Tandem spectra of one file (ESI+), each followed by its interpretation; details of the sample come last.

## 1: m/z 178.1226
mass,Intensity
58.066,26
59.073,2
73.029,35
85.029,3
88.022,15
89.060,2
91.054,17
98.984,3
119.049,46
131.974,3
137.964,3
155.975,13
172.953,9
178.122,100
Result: Composition C11H16NO+; not identified further. Confidence 1.00. Retention 100 s.
Candidates for C11H16NO [M]+, with the chance of each: trimethyl(phenacyl)azanium, C[N+](C)(C)CC(=O)c1ccccc1: 40%; (2-formylphenyl)methyl-trimethylazanium, C[N+](C)(C)Cc1ccccc1C=O: 14%; (3-formylphenyl)methyl-trimethylazanium, C[N+](C)(C)Cc1cccc(C=O)c1: 10%; (4-formylphenyl)methyl-trimethylazanium, C[N+](C)(C)Cc1ccc(C=O)cc1: 3%; not listed: 33%
Peak assignments: 178.122 = C11H16NO+ precursor; 119.049 = C8H7O+ (loss of C3H9N); 91.054 = C7H7+ (loss of C4H9NO); 58.066 = C3H8N+

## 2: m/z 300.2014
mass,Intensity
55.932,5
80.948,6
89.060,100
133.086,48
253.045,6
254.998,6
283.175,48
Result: Hexaethylene glycol, OCCOCCOCCOCCOCCOCCO; C12H26O7, [M+NH4]+. No standard was run. Likely class: Organooxygen compounds. Confidence 0.92. Retention 76 s.
Candidates for C12H26O7 [M+NH4]+, with the chance of each: Hexaethylene glycol, OCCOCCOCCOCCOCCOCCO: 92%; not listed: 8%
Peak assignments: 283.175 = C12H27O7+ (loss of NH3); 133.086 = C6H13O3+ (piece *CCOCCOCCO); 89.060 = C4H9O2+ (piece *CCOCCO)

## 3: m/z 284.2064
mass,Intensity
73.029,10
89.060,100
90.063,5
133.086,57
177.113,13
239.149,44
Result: Likely formula C12H26O6 ([M+NH4]+, ion C12H30NO6+). Likely class: Organooxygen compounds. Confidence 0.92. Retention 61 s.
Candidates for C12H26O6 [M+NH4]+, with the chance of each: 3,6,9,12,15-Pentaoxaheptadecan-1-ol, CCOCCOCCOCCOCCOCCO: 54%; not listed: 46%
Peak assignments: 239.149 = C10H23O6+ (loss of C2H7N); 133.086 = C6H13O3+; 89.060 = C4H9O2+; 73.029 = C3H5O2+

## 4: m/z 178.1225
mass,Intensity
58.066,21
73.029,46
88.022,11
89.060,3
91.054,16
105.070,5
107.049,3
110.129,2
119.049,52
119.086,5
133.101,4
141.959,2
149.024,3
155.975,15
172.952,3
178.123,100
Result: Composition C11H16NO+; not identified further. Confidence 1.00. Retention 145 s.
Candidates for C11H16NO [M]+, with the chance of each: trimethyl(phenacyl)azanium, C[N+](C)(C)CC(=O)c1ccccc1: 40%; (2-formylphenyl)methyl-trimethylazanium, C[N+](C)(C)Cc1ccccc1C=O: 14%; (3-formylphenyl)methyl-trimethylazanium, C[N+](C)(C)Cc1cccc(C=O)c1: 10%; (4-formylphenyl)methyl-trimethylazanium, C[N+](C)(C)Cc1ccc(C=O)cc1: 3%; not listed: 33%
Peak assignments: 178.123 = C11H16NO+ precursor; 133.101 = C10H13+ (loss of CH3NO); 119.086 = C9H11+ (loss of C2H5NO); 119.049 = C8H7O+ (loss of C3H9N); 107.049 = C7H7O+ (loss of C4H9N); 105.070 = C8H9+ (loss of C3H7NO); 91.054 = C7H7+ (loss of C4H9NO); 58.066 = C3H8N+

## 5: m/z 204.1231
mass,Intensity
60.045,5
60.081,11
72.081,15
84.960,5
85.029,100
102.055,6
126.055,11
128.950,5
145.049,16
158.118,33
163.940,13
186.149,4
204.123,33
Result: Composition C9H18NO4+; not identified further. Confidence 1.00. Retention 32 s.
Peak assignments: 204.123 = C9H18NO4+ precursor; 158.118 = C8H16NO2+ (loss of CH2O2); 145.049 = C6H9O4+ (loss of C3H9N); 126.055 = C6H8NO2+ (loss of C3H10O2); 102.055 = C4H8NO2+; 85.029 = C4H5O2+; 72.081 = C4H10N+; 60.081 = C3H10N+; 60.045 = C2H6NO+

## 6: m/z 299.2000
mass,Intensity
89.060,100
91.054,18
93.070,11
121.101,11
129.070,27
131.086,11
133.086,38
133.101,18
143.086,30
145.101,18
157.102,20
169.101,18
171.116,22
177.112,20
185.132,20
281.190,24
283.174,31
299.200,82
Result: Composition C20H27O2+; not identified further. Confidence 1.00. Retention 190 s.
Peak assignments: 299.200 = C20H27O2+ precursor; 281.190 = C20H25O+ (loss of H2O); 185.132 = C14H17+; 171.116 = C13H15+; 169.101 = C13H13+; 157.102 = C12H13+; 145.101 = C11H13+; 143.086 = C11H11+; 133.101 = C10H13+; 131.086 = C10H11+; 129.070 = C10H9+; 121.101 = C9H13+; 93.070 = C7H9+; 91.054 = C7H7+

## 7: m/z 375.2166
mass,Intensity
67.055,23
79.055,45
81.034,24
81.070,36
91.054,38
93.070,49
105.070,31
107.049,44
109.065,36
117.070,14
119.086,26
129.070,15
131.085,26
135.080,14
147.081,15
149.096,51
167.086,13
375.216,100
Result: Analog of 2(3H)-Furanone, 5-[4-[1-(acetyloxy)-4-oxo-5-[(2Z)-2-penten-1-yl]-2-cyclopenten-1-yl]butyl]dihydro- (CCC=CCC1C(=O)C=CC1(CCCCC1CCC(=O)O1)OC(C)=O); mass difference +26.0157, +C2H2. Formula C22H30O5, [M+H]+. Reads as C2H2 more (two carbons and a double bond). The link is tentative. Retention 197 s.
Peak assignments: 375.216 = C22H31O5+ precursor; 167.086 = C13H11+; 149.096 = C10H13O+; 147.081 = C10H11O+; 135.080 = C9H11O+; 131.085 = C10H11+; 129.070 = C10H9+; 119.086 = C9H11+; 117.070 = C9H9+; 109.065 = C7H9O+; 107.049 = C7H7O+; 105.070 = C8H9+; 93.070 = C7H9+; 91.054 = C7H7+; 81.070 = C6H9+; 81.034 = C5H5O+; 79.055 = C6H7+; 67.055 = C5H7+

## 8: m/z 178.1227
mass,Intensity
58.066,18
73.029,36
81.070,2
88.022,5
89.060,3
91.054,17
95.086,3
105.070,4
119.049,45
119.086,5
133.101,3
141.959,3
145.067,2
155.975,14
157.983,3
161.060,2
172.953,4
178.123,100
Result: Composition C11H16NO+; not identified further. Confidence 1.00. Retention 129 s.
Candidates for C11H16NO [M]+, with the chance of each: trimethyl(phenacyl)azanium, C[N+](C)(C)CC(=O)c1ccccc1: 40%; (2-formylphenyl)methyl-trimethylazanium, C[N+](C)(C)Cc1ccccc1C=O: 14%; (3-formylphenyl)methyl-trimethylazanium, C[N+](C)(C)Cc1cccc(C=O)c1: 10%; (4-formylphenyl)methyl-trimethylazanium, C[N+](C)(C)Cc1ccc(C=O)cc1: 3%; not listed: 33%
Peak assignments: 178.123 = C11H16NO+ precursor; 133.101 = C10H13+ (loss of CH3NO); 119.086 = C9H11+ (loss of C2H5NO); 119.049 = C8H7O+ (loss of C3H9N); 105.070 = C8H9+ (loss of C3H7NO); 95.086 = C7H11+ (loss of C4H5NO); 91.054 = C7H7+ (loss of C4H9NO); 81.070 = C6H9+ (loss of C5H7NO); 58.066 = C3H8N+

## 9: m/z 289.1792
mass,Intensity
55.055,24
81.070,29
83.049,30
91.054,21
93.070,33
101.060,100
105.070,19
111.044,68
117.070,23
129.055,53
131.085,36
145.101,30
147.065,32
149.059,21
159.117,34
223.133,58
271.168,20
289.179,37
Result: Composition C18H25O3+; not identified further. Confidence 0.98. Retention 203 s.
Peak assignments: 289.179 = C18H25O3+ precursor; 271.168 = C18H23O2+ (loss of H2O); 223.133 = C13H19O3+ (loss of C5H6); 159.117 = C12H15+; 149.059 = C9H9O2+; 145.101 = C11H13+; 131.085 = C10H11+; 129.055 = C6H9O3+; 117.070 = C9H9+; 111.044 = C6H7O2+; 105.070 = C8H9+; 101.060 = C5H9O2+; 93.070 = C7H9+; 91.054 = C7H7+; 83.049 = C5H7O+; 81.070 = C6H9+; 55.055 = C4H7+

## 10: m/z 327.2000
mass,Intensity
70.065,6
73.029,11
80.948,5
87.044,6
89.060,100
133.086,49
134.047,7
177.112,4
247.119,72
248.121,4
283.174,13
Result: heptaethylene glycol, OCCOCCOCCOCCOCCOCCOCCO; C14H30O8, [M+H]+. No standard was run. Likely class: Organooxygen compounds. Confidence 0.91. Retention 84 s.
Candidates for C14H30O8 [M+H]+, with the chance of each: heptaethylene glycol, OCCOCCOCCOCCOCCOCCOCCO: 91%; not listed: 9%
Peak assignments: 283.174 = C12H27O7+ (loss of C2H4O); 247.119 = C11H19O6+ (loss of C3H12O2); 177.112 = C8H17O4+ (piece *CCOCCOCCOCCO); 133.086 = C6H13O3+ (piece *CCOCCOCCO); 89.060 = C4H9O2+ (piece *CCOCCO); 87.044 = C4H7O2+; 73.029 = C3H5O2+

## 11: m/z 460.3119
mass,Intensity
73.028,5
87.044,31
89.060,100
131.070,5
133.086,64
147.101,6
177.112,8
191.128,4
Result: Likely formula C20H42O10 ([M+NH4]+, ion C20H46NO10+). Likely class: Organooxygen compounds. Confidence 0.97. Retention 132 s.
Candidates for C20H42O10 [M+NH4]+, with the chance of each: OCCOCCOCCOCCOCCCCOCCOCCOCCOCCO: 48%; PEG-10EO, CCOCCOCCOCCOCCOCCOCCOCCOCCOCCO: 8%; not listed: 44%
Peak assignments: 191.128 = C9H19O4+; 177.112 = C8H17O4+; 147.101 = C7H15O3+; 133.086 = C6H13O3+; 131.070 = C6H11O3+; 89.060 = C4H9O2+; 87.044 = C4H7O2+; 73.028 = C3H5O2+

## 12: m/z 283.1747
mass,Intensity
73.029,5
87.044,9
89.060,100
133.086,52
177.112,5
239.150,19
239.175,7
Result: C12H26O7, seen as [M+H]+. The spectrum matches Hexaethylene glycol, C(O)COCCOCCOCCOCCOCCO (MSI level 2). (Organic oxygen compounds / Organooxygen compounds). Retention 62 s.
Peak assignments: 239.150 = C10H23O6+ (loss of C2H4O); 177.112 = C8H17O4+ (piece *CCOCCOCCOCCO); 133.086 = C6H13O3+ (piece *CCOCCOCCO); 89.060 = C4H9O2+ (piece *CCOCCO); 87.044 = C4H7O2+

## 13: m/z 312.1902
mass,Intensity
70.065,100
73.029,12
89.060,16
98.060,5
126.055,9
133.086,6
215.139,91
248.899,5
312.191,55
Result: Likely formula C15H25N3O4 ([M+H]+, ion C15H26N3O4+). Likely class: Polypeptides. Confidence 0.95. Retention 45 s.
Candidates for C15H25N3O4 [M+H]+, with the chance of each: Pro-Pro-Val, CC(C)C(NC(=O)C1CCCN1C(=O)C1CCCN1)C(=O)O: 39%; Val-pro-pro, CC(C)C(N)C(=O)N1CCCC1C(=O)N1CCCC1C(=O)O: 11%; Pro-Val-Pro, CC(C)C(NC(=O)C1CCCN1)C(=O)N1CCCC1C(=O)O: 7%; not listed: 43%
Peak assignments: 312.191 = C15H26N3O4+ precursor; 215.139 = C10H19N2O3+ (loss of C5H7NO); 126.055 = C6H8NO2+; 98.060 = C5H8NO+; 73.029 = C3H5O2+; 70.065 = C4H8N+

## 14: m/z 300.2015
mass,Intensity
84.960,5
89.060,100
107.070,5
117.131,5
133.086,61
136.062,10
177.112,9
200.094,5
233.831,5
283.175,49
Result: Hexaethylene glycol, OCCOCCOCCOCCOCCOCCO; C12H26O7, [M+NH4]+. No standard was run. Likely class: Organooxygen compounds. Confidence 0.93. Retention 65 s.
Candidates for C12H26O7 [M+NH4]+, with the chance of each: Hexaethylene glycol, OCCOCCOCCOCCOCCOCCO: 93%; not listed: 7%
Peak assignments: 283.175 = C12H27O7+ (loss of NH3); 133.086 = C6H13O3+ (piece *CCOCCOCCO); 107.070 = C4H11O3+ (piece *OCCOCCO); 89.060 = C4H9O2+ (piece *CCOCCO)

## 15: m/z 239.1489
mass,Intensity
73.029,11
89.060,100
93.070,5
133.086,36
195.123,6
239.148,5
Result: Composition C10H23O6+; not identified further. Likely class: Organooxygen compounds. Possibly formed in the source. Confidence 1.00. Retention 191 s.
Peak assignments: 239.148 = C10H23O6+ precursor; 195.123 = C8H19O5+ (loss of C2H4O); 133.086 = C6H13O3+; 93.070 = C7H9+; 89.060 = C4H9O2+; 73.029 = C3H5O2+

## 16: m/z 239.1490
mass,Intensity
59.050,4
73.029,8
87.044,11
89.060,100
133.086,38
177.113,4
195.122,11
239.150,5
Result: Composition C10H23O6+; not identified further. Likely class: Organooxygen compounds. Confidence 1.00. Retention 128 s.
Peak assignments: 239.150 = C10H23O6+ precursor; 195.122 = C8H19O5+ (loss of C2H4O); 177.113 = C8H17O4+ (loss of C2H6O2); 133.086 = C6H13O3+; 89.060 = C4H9O2+; 87.044 = C4H7O2+; 73.029 = C3H5O2+; 59.050 = C3H7O+

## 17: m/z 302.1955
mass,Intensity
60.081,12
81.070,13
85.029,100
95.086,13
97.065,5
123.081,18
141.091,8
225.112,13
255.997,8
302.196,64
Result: Lipid: CAR 8:1;O (C15H27NO5, [M+H]+). Retention 92 s.
Peak assignments: 302.196 = C15H28NO5+ precursor; 225.112 = C12H17O4+ (loss of C3H11NO); 141.091 = C8H13O2+; 123.081 = C8H11O+; 97.065 = C6H9O+; 95.086 = C7H11+; 85.029 = C4H5O2+; 81.070 = C6H9+; 60.081 = C3H10N+

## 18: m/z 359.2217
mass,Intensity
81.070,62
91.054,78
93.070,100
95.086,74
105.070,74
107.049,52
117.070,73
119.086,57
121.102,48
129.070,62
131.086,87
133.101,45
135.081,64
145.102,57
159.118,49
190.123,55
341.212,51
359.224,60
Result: Composition C22H31O4+; not identified further. Confidence 1.00. Retention 193 s.
Peak assignments: 359.224 = C22H31O4+ precursor; 341.212 = C22H29O3+ (loss of H2O); 159.118 = C12H15+; 145.102 = C11H13+; 135.081 = C9H11O+; 133.101 = C10H13+; 131.086 = C10H11+; 129.070 = C10H9+; 121.102 = C9H13+; 119.086 = C9H11+; 117.070 = C9H9+; 107.049 = C7H7O+; 105.070 = C8H9+; 95.086 = C7H11+; 93.070 = C7H9+; 91.054 = C7H7+; 81.070 = C6H9+

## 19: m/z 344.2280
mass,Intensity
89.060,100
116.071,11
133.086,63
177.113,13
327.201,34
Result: heptaethylene glycol, OCCOCCOCCOCCOCCOCCOCCO; C14H30O8, [M+NH4]+. No standard was run. Likely class: Organooxygen compounds. Confidence 0.95. Retention 102 s.
Candidates for C14H30O8 [M+NH4]+, with the chance of each: heptaethylene glycol, OCCOCCOCCOCCOCCOCCOCCO: 95%; not listed: 5%
Peak assignments: 327.201 = C14H31O8+ (loss of NH3); 133.086 = C6H13O3+ (piece *CCOCCOCCO); 89.060 = C4H9O2+ (piece *CCOCCO)

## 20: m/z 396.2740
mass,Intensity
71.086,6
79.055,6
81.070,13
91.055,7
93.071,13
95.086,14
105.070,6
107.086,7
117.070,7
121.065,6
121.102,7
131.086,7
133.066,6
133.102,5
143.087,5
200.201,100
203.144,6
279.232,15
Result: Composition C22H38NO5+; not identified further. Confidence 0.99. Retention 194 s.
Peak assignments: 279.232 = C18H31O2+; 203.144 = C14H19O+; 200.201 = C12H26NO+; 143.087 = C11H11+; 133.102 = C10H13+; 133.066 = C9H9O+; 131.086 = C10H11+; 121.102 = C9H13+; 121.065 = C8H9O+; 117.070 = C9H9+; 107.086 = C8H11+; 105.070 = C8H9+; 95.086 = C7H11+; 93.071 = C7H9+; 91.055 = C7H7+; 81.070 = C6H9+; 79.055 = C6H7+; 71.086 = C5H11+

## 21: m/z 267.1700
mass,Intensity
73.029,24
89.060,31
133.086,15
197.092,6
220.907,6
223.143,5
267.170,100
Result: Tentative composition C14H23N2O3+. Confidence 0.75. Retention 87 s.
Peak assignments: 267.170 = C14H23N2O3+ precursor; 223.143 = C12H19N2O2+ (loss of C2H4O); 197.092 = C9H13N2O3+ (loss of C5H10); 73.029 = C3H5O2+

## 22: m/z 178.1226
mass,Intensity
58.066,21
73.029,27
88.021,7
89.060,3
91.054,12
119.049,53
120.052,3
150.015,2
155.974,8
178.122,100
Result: Composition C11H16NO+; not identified further. Confidence 1.00. Retention 86 s.
Candidates for C11H16NO [M]+, with the chance of each: trimethyl(phenacyl)azanium, C[N+](C)(C)CC(=O)c1ccccc1: 40%; (2-formylphenyl)methyl-trimethylazanium, C[N+](C)(C)Cc1ccccc1C=O: 14%; (3-formylphenyl)methyl-trimethylazanium, C[N+](C)(C)Cc1cccc(C=O)c1: 10%; (4-formylphenyl)methyl-trimethylazanium, C[N+](C)(C)Cc1ccc(C=O)cc1: 3%; not listed: 33%
Peak assignments: 178.122 = C11H16NO+ precursor; 119.049 = C8H7O+ (loss of C3H9N); 91.054 = C7H7+ (loss of C4H9NO); 58.066 = C3H8N+

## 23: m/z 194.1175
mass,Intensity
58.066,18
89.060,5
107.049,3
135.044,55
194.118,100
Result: Likely formula C11H16NO2 ([M]+, ion C11H16NO2+). Confidence 0.88. Retention 191 s.
Candidates for C11H16NO2 [M]+, with the chance of each: (4-carboxyphenyl)methyl-trimethylazanium, C[N+](C)(C)Cc1ccc(C(=O)O)cc1: 57%; (3-carboxyphenyl)methyl-trimethylazanium, C[N+](C)(C)Cc1cccc(C(=O)O)c1: 6%; not listed: 37%
Peak assignments: 194.118 = C11H16NO2+ precursor; 135.044 = C8H7O2+ (loss of C3H9N); 107.049 = C7H7O+ (loss of C4H9NO); 58.066 = C3H8N+

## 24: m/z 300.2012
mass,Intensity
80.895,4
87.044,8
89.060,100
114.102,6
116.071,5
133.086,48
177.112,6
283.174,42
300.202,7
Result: Hexaethylene glycol, OCCOCCOCCOCCOCCOCCO; C12H26O7, [M+NH4]+. No standard was run. Likely class: Organooxygen compounds. Confidence 0.93. Retention 51 s.
Candidates for C12H26O7 [M+NH4]+, with the chance of each: Hexaethylene glycol, OCCOCCOCCOCCOCCOCCO: 93%; not listed: 7%
Peak assignments: 300.202 = C12H30NO7+ precursor; 283.174 = C12H27O7+ (loss of NH3); 133.086 = C6H13O3+ (piece *CCOCCOCCO); 89.060 = C4H9O2+ (piece *CCOCCO); 87.044 = C4H7O2+

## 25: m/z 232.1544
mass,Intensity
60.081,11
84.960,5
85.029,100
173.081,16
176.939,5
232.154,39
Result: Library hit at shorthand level: CAR 4:0 | C11H22NO4 | [M]+. (acylcarnitine). Retention 43 s.
Peak assignments: 232.154 = C11H22NO4+ precursor; 173.081 = C8H13O4+ (loss of C3H9N); 85.029 = C4H5O2+; 60.081 = C3H10N+

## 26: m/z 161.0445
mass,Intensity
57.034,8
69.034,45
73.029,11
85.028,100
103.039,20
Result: Composition C6H9O5+; not identified further. Confidence 0.99. Retention 33 s.
Candidates for C6H8O5 [M+H]+, with the chance of each: 3-dehydrolevoglucosan, O=C1C(O)C2COC(O2)C1O: 14%; 2,4,6-trioxatricyclo[3.3.1.03,7]nonane-8,9-diol, OC1C2OC3OC1C(O)C3O2: 13%; O=C1OC2C(O)COC2C1O: 5%; not listed: 68%
Peak assignments: 103.039 = C4H7O3+ (loss of C2H2O2); 85.028 = C4H5O2+ (loss of C2H4O3); 73.029 = C3H5O2+ (loss of C3H4O3); 69.034 = C4H5O+ (loss of C2H4O4); 57.034 = C3H5O+

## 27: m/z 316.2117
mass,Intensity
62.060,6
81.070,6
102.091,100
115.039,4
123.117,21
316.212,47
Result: Likely formula C16H29NO5 ([M+H]+, ion C16H30NO5+). Likely class: Fatty Acyls. Confidence 0.91. Retention 98 s.
Candidates for C16H29NO5 [M+H]+, with the chance of each: COC(=O)CCC(=O)OCCN1C(C)(C)CC(O)CC1(C)C: 11%; CC1(C)CC(OC(=O)CCCC(=O)O)CC(C)(C)N1CCO (in silico): 3%; COC(=O)CCC(=O)OC1CC(C)(C)N(CCO)C(C)(C)C1 (in silico): 3%; not listed: 83%
Peak assignments: 316.212 = C16H30NO5+ precursor; 123.117 = C9H15+; 115.039 = C5H7O3+; 102.091 = C5H12NO+; 81.070 = C6H9+; 62.060 = C2H8NO+

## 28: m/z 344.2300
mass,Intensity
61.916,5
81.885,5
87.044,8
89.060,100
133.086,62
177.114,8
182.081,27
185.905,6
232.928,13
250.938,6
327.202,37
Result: Composition C14H34NO8+; not identified further. Likely class: Organooxygen compounds. Confidence 1.00. Retention 80 s.
Peak assignments: 327.202 = C14H31O8+ (loss of NH3); 182.081 = C9H12NO3+; 133.086 = C6H13O3+; 89.060 = C4H9O2+; 87.044 = C4H7O2+

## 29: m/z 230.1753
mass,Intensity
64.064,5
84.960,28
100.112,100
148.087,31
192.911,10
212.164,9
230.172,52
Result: Unknown. Retention 95 s.

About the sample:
Source given for the study: environmental samples
Mass spectrometer: Q Exactive
Preparation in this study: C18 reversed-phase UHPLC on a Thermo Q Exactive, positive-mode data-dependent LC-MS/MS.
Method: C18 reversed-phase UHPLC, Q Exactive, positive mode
Title: EMP 500 Metabolomics
Accession: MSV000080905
